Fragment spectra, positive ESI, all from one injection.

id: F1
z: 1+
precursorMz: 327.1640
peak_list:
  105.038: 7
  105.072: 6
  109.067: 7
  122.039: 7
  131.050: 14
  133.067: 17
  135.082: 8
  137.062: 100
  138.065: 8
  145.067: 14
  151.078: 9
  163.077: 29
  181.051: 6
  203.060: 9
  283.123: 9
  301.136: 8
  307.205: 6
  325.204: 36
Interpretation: Composition C20H23O4+; not identified further. RT 3.4 min.
Candidates, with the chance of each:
- Secoisolariciresinol, COc1cc(CC(CO)C(CO)Cc2ccc(O)c(OC)c2)ccc1O as [M+H-2H2O]+ 0.26
- CC=Cc1cc(OC)c2c(c1)C(C)C(c1ccc(O)c(OC)c1)O2 as [M+H]+ 0.04
- not listed 0.70
Peaks:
- m/z 131.050 C9H7O+ loss of C11H16O3
- m/z 133.067 C9H9O+ loss of C11H14O3
- m/z 135.082 C9H11O+ loss of C11H12O3
- m/z 137.062 C8H9O2+ loss of C12H14O2
- m/z 145.067 C10H9O+ loss of C10H14O3
- m/z 163.077 C10H11O2+ loss of C10H12O2
- m/z 181.051 C9H9O4+ loss of C11H14

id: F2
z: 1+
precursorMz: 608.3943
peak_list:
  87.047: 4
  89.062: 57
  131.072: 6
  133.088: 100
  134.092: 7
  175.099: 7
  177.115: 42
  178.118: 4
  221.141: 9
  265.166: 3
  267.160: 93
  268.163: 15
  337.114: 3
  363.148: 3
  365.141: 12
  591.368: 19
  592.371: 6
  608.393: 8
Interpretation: Composition C26H58NO14+; not identified further. Class: Organooxygen compounds. RT 3.4 min.
Peaks:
- m/z 131.072 C6H11O3+
- m/z 267.160 C15H23O4+
- m/z 608.393 precursor

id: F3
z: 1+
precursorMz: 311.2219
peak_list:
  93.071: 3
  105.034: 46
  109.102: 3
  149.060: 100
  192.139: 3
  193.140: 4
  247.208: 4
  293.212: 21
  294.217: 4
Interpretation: Composition C18H31O4+; not identified further. RT 6.3 min.
Peaks:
- m/z 105.034 C7H5O+
- m/z 149.060 C9H9O2+ loss of C9H22O2
- m/z 247.208 C17H27O+ loss of CH2O2 + H2O
- m/z 293.212 C18H29O3+ loss of H2O

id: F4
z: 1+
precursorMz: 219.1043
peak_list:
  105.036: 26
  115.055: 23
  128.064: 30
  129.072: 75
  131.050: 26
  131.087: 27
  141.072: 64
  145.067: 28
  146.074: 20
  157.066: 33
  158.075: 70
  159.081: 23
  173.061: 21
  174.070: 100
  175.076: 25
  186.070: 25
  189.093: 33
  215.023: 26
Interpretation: Composition C13H15O3+; not identified further. RT 3.2 min.
Peaks:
- m/z 115.055 C9H7+ loss of C4H8O3
- m/z 129.072 C10H9+ loss of C3H6O3
- m/z 131.050 C9H7O+ loss of C4H8O2
- m/z 131.087 C10H11+ loss of C3H4O3
- m/z 141.072 C11H9+ loss of C2H6O3
- m/z 157.066 C11H9O+ loss of C2H6O2
- m/z 173.061 C11H9O2+ loss of C2H6O
- m/z 189.093 C12H13O2+ loss of CH2O

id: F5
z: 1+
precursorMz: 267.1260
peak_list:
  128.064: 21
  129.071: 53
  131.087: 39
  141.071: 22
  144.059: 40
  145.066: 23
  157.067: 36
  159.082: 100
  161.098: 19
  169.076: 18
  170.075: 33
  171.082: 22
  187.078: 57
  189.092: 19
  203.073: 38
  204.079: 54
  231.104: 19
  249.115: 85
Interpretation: Composition C14H19O5+; not identified further. This ion alone may not settle the call. RT 3.1 min.
Peaks:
- m/z 129.071 C10H9+ loss of C4H10O5
- m/z 131.087 C10H11+ loss of C4H8O5
- m/z 141.071 C11H9+ loss of C3H10O5
- m/z 145.066 C10H9O+ loss of C4H10O4
- m/z 157.067 C11H9O+ loss of C3H10O4
- m/z 159.082 C11H11O+ loss of C3H8O4
- m/z 171.082 C12H11O+ loss of C2H8O4
- m/z 187.078 C12H11O2+ loss of C2H8O3
- m/z 189.092 C12H13O2+ loss of C2H6O3
- m/z 203.073 C12H11O3+ loss of C2H8O2
- m/z 231.104 C14H15O3+ loss of 2 H2O
- m/z 249.115 C14H17O4+ loss of H2O

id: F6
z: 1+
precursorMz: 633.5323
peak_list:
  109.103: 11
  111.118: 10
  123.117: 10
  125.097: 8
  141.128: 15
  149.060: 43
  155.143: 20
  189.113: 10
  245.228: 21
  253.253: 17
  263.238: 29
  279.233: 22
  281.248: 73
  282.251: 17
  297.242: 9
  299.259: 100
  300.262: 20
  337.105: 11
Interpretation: Composition C36H73O8+; not identified further. Class: Fatty Acyls. RT 6.2 min.
Peaks:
- m/z 109.103 C8H13+
- m/z 111.118 C8H15+
- m/z 123.117 C9H15+
- m/z 125.097 C8H13O+
- m/z 141.128 C9H17O+
- m/z 149.060 C9H9O2+
- m/z 155.143 C10H19O+
- m/z 189.113 C9H17O4+
- m/z 245.228 C18H29+
- m/z 253.253 C17H33O+
- m/z 263.238 C18H31O+
- m/z 279.233 C18H31O2+
- m/z 281.248 C18H33O2+
- m/z 297.242 C18H33O3+
- m/z 299.259 C18H35O3+

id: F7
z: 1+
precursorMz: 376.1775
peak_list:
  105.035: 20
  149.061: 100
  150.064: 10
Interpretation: [M+NH4]+ of C20H22O6: Triethylene glycol dibenzoate, O=C(OCCOCCOCCOC(=O)c1ccccc1)c1ccccc1. Class: Benzene and substituted derivatives. RT 6.1 min.
Candidates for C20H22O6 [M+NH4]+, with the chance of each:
- Triethylene glycol dibenzoate, O=C(OCCOCCOCCOC(=O)c1ccccc1)c1ccccc1 0.97
- not listed 0.03
Peaks:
- m/z 105.035 C7H5O+ benzoyl
- m/z 149.061 C9H9O2+

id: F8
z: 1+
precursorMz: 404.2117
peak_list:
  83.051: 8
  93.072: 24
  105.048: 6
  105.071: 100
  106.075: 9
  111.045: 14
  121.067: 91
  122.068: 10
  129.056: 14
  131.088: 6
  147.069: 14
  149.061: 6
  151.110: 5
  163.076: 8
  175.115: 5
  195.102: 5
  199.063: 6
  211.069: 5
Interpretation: Ion C22H30NO6+, likely [M+NH4]+ of C22H26O6; structure open. RT 5.4 min.
Candidates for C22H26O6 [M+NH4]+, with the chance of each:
- Cc1ccc(C2OC3COC(c4ccc(C)cc4)OC3C(C(O)CO)O2)cc1 0.47
- Cc1ccc(C2OCC(C(O)C(O)C3COC(c4ccc(C)cc4)O3)O2)cc1 0.09
- Cc1ccccc1C1OC2COC(c3ccccc3C)OC2C(C(O)CO)O1 0.04
- Cc1ccc(C2OCC(C3OC(c4ccc(C)cc4)OC3C(O)CO)O2)cc1 0.03
- not listed 0.37
Peaks:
- m/z 83.051 C5H7O+
- m/z 93.072 C7H9+
- m/z 105.071 C8H9+
- m/z 111.045 C6H7O2+
- m/z 121.067 C8H9O+
- m/z 129.056 C6H9O3+
- m/z 149.061 C9H9O2+
- m/z 151.110 C10H15O+
- m/z 163.076 C10H11O2+
- m/z 195.102 C11H15O3+

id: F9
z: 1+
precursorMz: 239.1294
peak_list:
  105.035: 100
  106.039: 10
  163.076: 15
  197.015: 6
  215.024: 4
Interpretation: Ion C13H19O4+, likely [M+H]+ of C13H18O4; structure open. Class: Benzene and substituted derivatives. RT 5.6 min.
Candidates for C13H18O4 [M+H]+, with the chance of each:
- 1-(2-hydroxypropoxy)propan-2-yl benzoate, CC(O)COCC(C)OC(=O)c1ccccc1 0.12
- 3-(3-hydroxypropoxy)propyl benzoate, O=C(OCCCOCCCO)c1ccccc1 0.09
- 2-(2-hydroxypropoxy)propyl benzoate, CC(O)COC(C)COC(=O)c1ccccc1 0.08
- 1-(1-hydroxypropan-2-yloxy)propan-2-yl benzoate, CC(CO)OCC(C)OC(=O)c1ccccc1 0.05
- 2-(1-hydroxypropan-2-yloxy)propyl benzoate, CC(CO)OC(C)COC(=O)c1ccccc1 0.04
- not listed 0.62
Peaks:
- m/z 105.035 C7H5O+ loss of C6H14O3
- m/z 163.076 C10H11O2+ loss of C3H8O2

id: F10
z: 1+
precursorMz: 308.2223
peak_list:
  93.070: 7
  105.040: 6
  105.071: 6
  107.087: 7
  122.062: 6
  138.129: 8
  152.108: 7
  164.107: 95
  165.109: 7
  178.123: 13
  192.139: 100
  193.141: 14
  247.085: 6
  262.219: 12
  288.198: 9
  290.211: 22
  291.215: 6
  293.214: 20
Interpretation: Composition C18H30NO3+; not identified further. RT 6.3 min.
Peaks:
- m/z 93.070 C7H9+
- m/z 105.071 C8H9+
- m/z 107.087 C8H11+
- m/z 122.062 C7H8NO+ loss of C11H22O2
- m/z 138.129 C9H16N+ loss of C9H14O3
- m/z 152.108 C9H14NO+ loss of C9H16O2
- m/z 164.107 C10H14NO+ loss of C8H16O2
- m/z 178.123 C11H16NO+ loss of C7H14O2
- m/z 192.139 C12H18NO+ loss of C6H12O2
- m/z 262.219 C17H28NO+ loss of CH2O2
- m/z 290.211 C18H28NO2+ loss of H2O

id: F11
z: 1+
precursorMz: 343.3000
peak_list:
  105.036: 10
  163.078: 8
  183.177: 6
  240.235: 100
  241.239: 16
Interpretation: Composition C19H39N2O3+; not identified further. Class: Carboxylic acids and derivatives. RT 5.2 min.
Peaks:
- m/z 183.177 C12H23O+ loss of C7H16N2O2
- m/z 240.235 C15H30NO+ loss of C4H9NO2

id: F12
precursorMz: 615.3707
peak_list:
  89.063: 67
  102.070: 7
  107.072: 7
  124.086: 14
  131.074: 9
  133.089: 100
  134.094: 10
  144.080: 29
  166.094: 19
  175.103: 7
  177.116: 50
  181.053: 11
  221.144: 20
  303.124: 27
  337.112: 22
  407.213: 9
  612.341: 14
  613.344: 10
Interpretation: No annotation. RT 4.1 min.

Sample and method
Species: Homo sapiens
Mass spectrometer: maXis
Preparation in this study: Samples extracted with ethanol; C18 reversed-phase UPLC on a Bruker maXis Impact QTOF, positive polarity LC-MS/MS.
Clinical group: healthy late preterm infant
Method: C18 RP-UPLC maXis Impact positive mode
Material: oral cavity swab
